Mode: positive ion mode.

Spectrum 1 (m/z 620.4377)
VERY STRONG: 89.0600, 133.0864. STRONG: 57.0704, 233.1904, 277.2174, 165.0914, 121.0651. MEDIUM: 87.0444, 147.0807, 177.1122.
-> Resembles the [M+NH4]+ spectrum of Nonoxynol-9 (CCCCCCCCCc1ccc(OCCOCCOCCOCCOCCOCCOCCOCCOCCO)cc1, m/z 634.4525); the precursor differs by -CH2. So [M+NH4]+ of C32H58O10. Most simply one CH2 fewer (demethylated form or lower homolog), position undetermined. Treat the relationship as a lead only. RT 13.4 min.
Annotated peaks: 57.0704 C4H9+; 87.0444 C4H7O2+; 89.0600 C4H9O2+; 121.0651 C8H9O+; 133.0864 C6H13O3+; 147.0807 C10H11O+; 165.0914 C10H13O2+; 177.1122 C8H17O4+; 233.1904 C16H25O+; 277.2174 C18H29O2+

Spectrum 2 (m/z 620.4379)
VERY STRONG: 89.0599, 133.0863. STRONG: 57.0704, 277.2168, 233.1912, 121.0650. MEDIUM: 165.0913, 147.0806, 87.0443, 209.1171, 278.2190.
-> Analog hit: Nonoxynol-9 | CCCCCCCCCc1ccc(OCCOCCOCCOCCOCCOCCOCCOCCOCCO)cc1 | [M+NH4]+ | delta -14.0157 | -CH2. So [M+NH4]+ of C32H58O10. The scaffold is a hypothesis. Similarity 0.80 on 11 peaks. RT 12.9 min.
Annotated peaks: 57.0704 C4H9+; 87.0443 C4H7O2+; 89.0599 C4H9O2+; 121.0650 C8H9O+; 133.0863 C6H13O3+; 147.0806 C10H11O+; 165.0913 C10H13O2+; 209.1171 C12H17O3+; 233.1912 C16H25O+; 277.2168 C18H29O2+

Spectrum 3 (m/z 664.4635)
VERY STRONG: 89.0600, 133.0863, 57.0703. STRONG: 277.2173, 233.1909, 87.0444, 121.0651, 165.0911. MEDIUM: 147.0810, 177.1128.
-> Ion C34H66NO11+, likely [M+NH4]+ of C34H62O11; structure open. RT 13.5 min.
Possible structures for C34H62O11 [M+NH4]+ (probability): Oxtoxynol-10, CC(C)(C)CC(C)(C)c1ccc(OCCOCCOCCOCCOCCOCCOCCOCCOCCOCCO)cc1, p=48%; CCCCCCCCc1ccc(OCCOCCOCCOCCOCCOCCOCCOCCOCCOCCO)cc1, p=10%; none of these, p=42%
Annotated peaks: 57.0703 C4H9+; 87.0444 C4H7O2+; 89.0600 C4H9O2+; 121.0651 C8H9O+; 133.0863 C6H13O3+; 147.0810 C10H11O+; 165.0911 C10H13O2+; 177.1128 C8H17O4+; 233.1909 C16H25O+; 277.2173 C18H29O2+

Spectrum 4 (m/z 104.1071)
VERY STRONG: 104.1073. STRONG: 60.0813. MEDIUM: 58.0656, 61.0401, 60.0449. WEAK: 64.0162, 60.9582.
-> Ion formula C5H14NO+; adduct and structure open. May be an in-source fragment. RT 13.0 min.
Annotated peaks: 58.0656 C3H8N+ loss of C2H6O; 60.0449 C2H6NO+ loss of C3H8; 60.0813 C3H10N+ loss of C2H4O; 104.1073 C5H14NO+ precursor

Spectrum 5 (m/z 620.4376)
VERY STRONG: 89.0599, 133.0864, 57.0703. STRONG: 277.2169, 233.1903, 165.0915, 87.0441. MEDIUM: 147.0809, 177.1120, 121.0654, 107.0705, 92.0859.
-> Level 3: related to the [M+NH4]+ ion of Nonoxynol-9, CCCCCCCCCc1ccc(OCCOCCOCCOCCOCCOCCOCCOCCOCCO)cc1, with -CH2 (-14.0157 Da). Ion C32H62NO10+, neutral C32H58O10. Probably one CH2 fewer (demethylated form or lower homolog); the site is not known. The scaffold is a hypothesis. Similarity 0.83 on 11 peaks. RT 12.7 min.
Annotated peaks: 57.0703 C4H9+; 87.0441 C4H7O2+; 89.0599 C4H9O2+; 107.0705 C4H11O3+; 121.0654 C8H9O+; 133.0864 C6H13O3+; 147.0809 C10H11O+; 165.0915 C10H13O2+; 177.1120 C8H17O4+; 233.1903 C16H25O+; 277.2169 C18H29O2+

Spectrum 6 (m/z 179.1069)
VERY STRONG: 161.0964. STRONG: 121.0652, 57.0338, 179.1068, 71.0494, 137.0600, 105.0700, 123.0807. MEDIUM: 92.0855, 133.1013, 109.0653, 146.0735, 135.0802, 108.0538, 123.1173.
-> Ion C11H15O2+, likely [M+H]+ of C11H14O2; structure open. RT 13.1 min.
Annotated peaks: 57.0338 C3H5O+ loss of C8H10O; 71.0494 C4H7O+ loss of C7H8O; 105.0700 C8H9+ loss of C3H6O2; 109.0653 C7H9O+ loss of C4H6O; 121.0652 C8H9O+ loss of C3H6O; 123.0807 C8H11O+ loss of C3H4O; 123.1173 C9H15+ loss of C2O2; 133.1013 C10H13+ loss of CH2O2; 135.0802 C9H11O+ loss of C2H4O; 137.0600 C8H9O2+ loss of C3H6; 161.0964 C11H13O+ loss of H2O; 179.1068 C11H15O2+ precursor

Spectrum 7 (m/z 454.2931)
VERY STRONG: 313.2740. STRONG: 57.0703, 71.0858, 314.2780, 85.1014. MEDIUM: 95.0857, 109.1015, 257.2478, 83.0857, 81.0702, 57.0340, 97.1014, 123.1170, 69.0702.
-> lysophosphatidylethanolamine; LPE 16:0; C21H44NO7P; [M+H]+. RT 13.3 min.
Annotated peaks: 57.0340 C3H5O+; 57.0703 C4H9+; 69.0702 C5H9+; 71.0858 C5H11+; 81.0702 C6H9+; 83.0857 C6H11+; 85.1014 C6H13+; 95.0857 C7H11+; 97.1014 C7H13+; 109.1015 C8H13+; 123.1170 C9H15+; 257.2478 C16H33O2+ loss of C5H12NO5P; 313.2740 C19H37O3+ loss of C2H8NO4P

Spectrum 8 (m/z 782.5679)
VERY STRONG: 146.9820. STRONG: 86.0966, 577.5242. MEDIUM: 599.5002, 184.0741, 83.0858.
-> [M+Na]+ of PC 34:1, C42H82NO8P. RT 13.1 min.
Annotated peaks: 83.0858 C6H11+; 86.0966 C5H12N+; 146.9820 C2H5NaO4P+; 577.5242 C40H67NO+•; 599.5002 C37H68NaO4+ loss of C5H14NO4P

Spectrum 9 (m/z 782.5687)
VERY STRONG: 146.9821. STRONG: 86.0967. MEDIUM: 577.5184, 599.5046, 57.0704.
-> [M+Na]+ of PC 34:1, C42H82NO8P. RT 13.3 min.
Annotated peaks: 57.0704 C4H9+; 86.0967 C5H12N+; 146.9821 C2H5NaO4P+

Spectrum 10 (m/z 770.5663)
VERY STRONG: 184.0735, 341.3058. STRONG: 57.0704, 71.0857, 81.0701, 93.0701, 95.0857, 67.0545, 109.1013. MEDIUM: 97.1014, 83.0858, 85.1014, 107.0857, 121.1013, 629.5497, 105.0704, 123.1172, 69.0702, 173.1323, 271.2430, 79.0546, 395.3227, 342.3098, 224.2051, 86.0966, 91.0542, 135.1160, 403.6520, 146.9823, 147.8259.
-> Ion formula C43H81NO8P+; adduct and structure open. Likely class: Glycerophospholipids. RT 13.3 min.
Annotated peaks: 57.0704 C4H9+; 67.0545 C5H7+; 69.0702 C5H9+; 71.0857 C5H11+; 79.0546 C6H7+; 81.0701 C6H9+; 83.0858 C6H11+; 85.1014 C6H13+; 86.0966 C5H12N+; 91.0542 C7H7+; 93.0701 C7H9+; 95.0857 C7H11+; 97.1014 C7H13+; 105.0704 C8H9+; 107.0857 C8H11+; 109.1013 C8H13+; 121.1013 C9H13+; 123.1172 C9H15+; 173.1323 C13H17+; 184.0735 C5H15NO4P+; 271.2430 C20H31+; 341.3058 C21H41O3+; 629.5497 C41H73O4+ loss of C2H8NO4P

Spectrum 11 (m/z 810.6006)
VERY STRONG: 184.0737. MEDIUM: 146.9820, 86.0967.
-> Ion C46H85NO8P+, likely [M+H]+ of C46H84NO8P; structure open. Likely class: Glycerophospholipids. RT 13.4 min.
Annotated peaks: 86.0967 C5H12N+; 184.0737 C5H15NO4P+

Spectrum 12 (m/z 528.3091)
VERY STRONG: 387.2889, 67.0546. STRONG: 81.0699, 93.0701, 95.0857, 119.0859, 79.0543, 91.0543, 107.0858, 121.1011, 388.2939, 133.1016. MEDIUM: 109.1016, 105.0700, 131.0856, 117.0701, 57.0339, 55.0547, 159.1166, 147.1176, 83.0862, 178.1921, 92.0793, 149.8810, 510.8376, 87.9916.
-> Level 3: LPE 22:5 | C27H46NO7P | [M+H]+. The chain is known only by its carbons and double bonds. RT 12.5 min.
Annotated peaks: 55.0547 C4H7+; 57.0339 C3H5O+; 67.0546 C5H7+; 79.0543 C6H7+; 81.0699 C6H9+; 83.0862 C6H11+; 91.0543 C7H7+; 93.0701 C7H9+; 95.0857 C7H11+; 105.0700 C8H9+; 107.0858 C8H11+; 109.1016 C8H13+; 117.0701 C9H9+; 119.0859 C9H11+; 121.1011 C9H13+; 131.0856 C10H11+; 133.1016 C10H13+; 147.1176 C11H15+; 159.1166 C12H15+; 387.2889 C25H39O3+ loss of C2H8NO4P

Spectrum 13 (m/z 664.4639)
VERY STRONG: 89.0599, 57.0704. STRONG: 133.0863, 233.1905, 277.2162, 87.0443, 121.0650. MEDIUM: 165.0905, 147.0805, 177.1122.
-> Ion C34H66NO11+, likely [M+NH4]+ of C34H62O11; structure open. RT 13.3 min.
Possible structures for C34H62O11 [M+NH4]+ (probability): Oxtoxynol-10, CC(C)(C)CC(C)(C)c1ccc(OCCOCCOCCOCCOCCOCCOCCOCCOCCOCCO)cc1, p=48%; CCCCCCCCc1ccc(OCCOCCOCCOCCOCCOCCOCCOCCOCCOCCO)cc1, p=10%; none of these, p=42%
Annotated peaks: 57.0704 C4H9+; 87.0443 C4H7O2+; 89.0599 C4H9O2+; 121.0650 C8H9O+; 133.0863 C6H13O3+; 147.0805 C10H11O+; 165.0905 C10H13O2+; 177.1122 C8H17O4+; 233.1905 C16H25O+; 277.2162 C18H29O2+

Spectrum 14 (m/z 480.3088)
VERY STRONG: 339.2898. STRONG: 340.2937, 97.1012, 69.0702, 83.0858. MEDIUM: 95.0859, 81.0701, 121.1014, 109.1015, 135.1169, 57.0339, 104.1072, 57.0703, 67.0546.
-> LPE 18:1, C23H46NO7P, [M+H]+; lysophosphatidylethanolamine by its class-specific fragments. Double-bond position and branching are not determined. RT 13.3 min.
Annotated peaks: 57.0339 C3H5O+; 57.0703 C4H9+; 67.0546 C5H7+; 69.0702 C5H9+; 81.0701 C6H9+; 83.0858 C6H11+; 95.0859 C7H11+; 97.1012 C7H13+; 109.1015 C8H13+; 121.1014 C9H13+; 135.1169 C10H15+; 339.2898 C21H39O3+ loss of C2H8NO4P

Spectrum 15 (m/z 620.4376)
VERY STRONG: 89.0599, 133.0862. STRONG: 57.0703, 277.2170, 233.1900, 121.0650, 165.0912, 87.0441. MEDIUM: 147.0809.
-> Level 3: related to the [M+NH4]+ ion of Nonoxynol-9, CCCCCCCCCc1ccc(OCCOCCOCCOCCOCCOCCOCCOCCOCCO)cc1, with -CH2 (-14.0157 Da). Formula C32H58O10, [M+NH4]+. Most simply one CH2 fewer (demethylated form or lower homolog), position undetermined. The formula is firmer than the structure. RT 13.2 min.
Annotated peaks: 57.0703 C4H9+; 87.0441 C4H7O2+; 89.0599 C4H9O2+; 121.0650 C8H9O+; 133.0862 C6H13O3+; 147.0809 C10H11O+; 165.0912 C10H13O2+; 233.1900 C16H25O+; 277.2170 C18H29O2+

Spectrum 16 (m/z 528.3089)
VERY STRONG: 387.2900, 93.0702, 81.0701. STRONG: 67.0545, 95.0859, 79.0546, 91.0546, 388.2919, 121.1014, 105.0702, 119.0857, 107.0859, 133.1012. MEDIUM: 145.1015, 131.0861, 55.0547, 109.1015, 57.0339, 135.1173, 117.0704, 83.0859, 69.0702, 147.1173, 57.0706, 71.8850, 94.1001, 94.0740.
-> lysophosphatidylethanolamine; LPE 22:5; C27H46NO7P; [M+H]+. RT 12.9 min.
Annotated peaks: 55.0547 C4H7+; 57.0339 C3H5O+; 57.0706 C4H9+; 67.0545 C5H7+; 69.0702 C5H9+; 79.0546 C6H7+; 81.0701 C6H9+; 83.0859 C6H11+; 91.0546 C7H7+; 93.0702 C7H9+; 95.0859 C7H11+; 105.0702 C8H9+; 107.0859 C8H11+; 109.1015 C8H13+; 117.0704 C9H9+; 119.0857 C9H11+; 121.1014 C9H13+; 131.0861 C10H11+; 133.1012 C10H13+; 135.1173 C10H15+; 145.1015 C11H13+; 147.1173 C11H15+; 387.2900 C25H39O3+ loss of C2H8NO4P

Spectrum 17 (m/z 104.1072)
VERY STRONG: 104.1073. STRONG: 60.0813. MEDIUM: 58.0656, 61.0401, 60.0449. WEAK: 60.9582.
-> Ion formula C5H14NO+; adduct and structure open. Likely class: Organonitrogen compounds. May be an in-source fragment. RT 12.6 min.
Annotated peaks: 58.0656 C3H8N+ loss of C2H6O; 60.0449 C2H6NO+ loss of C3H8; 60.0813 C3H10N+ loss of C2H4O; 104.1073 C5H14NO+ precursor

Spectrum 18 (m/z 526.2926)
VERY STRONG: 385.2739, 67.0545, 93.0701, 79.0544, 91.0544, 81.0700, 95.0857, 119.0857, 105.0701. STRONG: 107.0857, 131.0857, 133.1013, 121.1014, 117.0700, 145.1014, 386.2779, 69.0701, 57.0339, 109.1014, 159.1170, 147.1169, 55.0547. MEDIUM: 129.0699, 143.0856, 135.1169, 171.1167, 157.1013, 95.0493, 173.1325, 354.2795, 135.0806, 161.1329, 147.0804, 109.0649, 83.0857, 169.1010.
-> [M+H]+ of LPE 22:6, C27H44NO7P (rule-based lipid annotation). RT 13.0 min.
Annotated peaks: 55.0547 C4H7+; 57.0339 C3H5O+; 67.0545 C5H7+; 69.0701 C5H9+; 79.0544 C6H7+; 81.0700 C6H9+; 83.0857 C6H11+; 91.0544 C7H7+; 93.0701 C7H9+; 95.0493 C6H7O+; 95.0857 C7H11+; 105.0701 C8H9+; 107.0857 C8H11+; 109.0649 C7H9O+; 109.1014 C8H13+; 117.0700 C9H9+; 119.0857 C9H11+; 121.1014 C9H13+; 129.0699 C10H9+; 131.0857 C10H11+; 133.1013 C10H13+; 135.0806 C9H11O+; 135.1169 C10H15+; 143.0856 C11H11+; 145.1014 C11H13+; 147.0804 C10H11O+; 147.1169 C11H15+; 157.1013 C12H13+; 159.1170 C12H15+; 161.1329 C12H17+; 169.1010 C13H13+; 171.1167 C13H15+; 173.1325 C13H17+; 354.2795 C24H36NO+ loss of C3H9O6P; 385.2739 C25H37O3+ loss of C2H8NO4P

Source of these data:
Run type: pooled QC
Method: positive mode, data-dependent MS2, Q Exactive
Title: Metabolomics Workbench ST000288 - GNPS - Metabolomic profiling of AML Cell Lines
MassIVE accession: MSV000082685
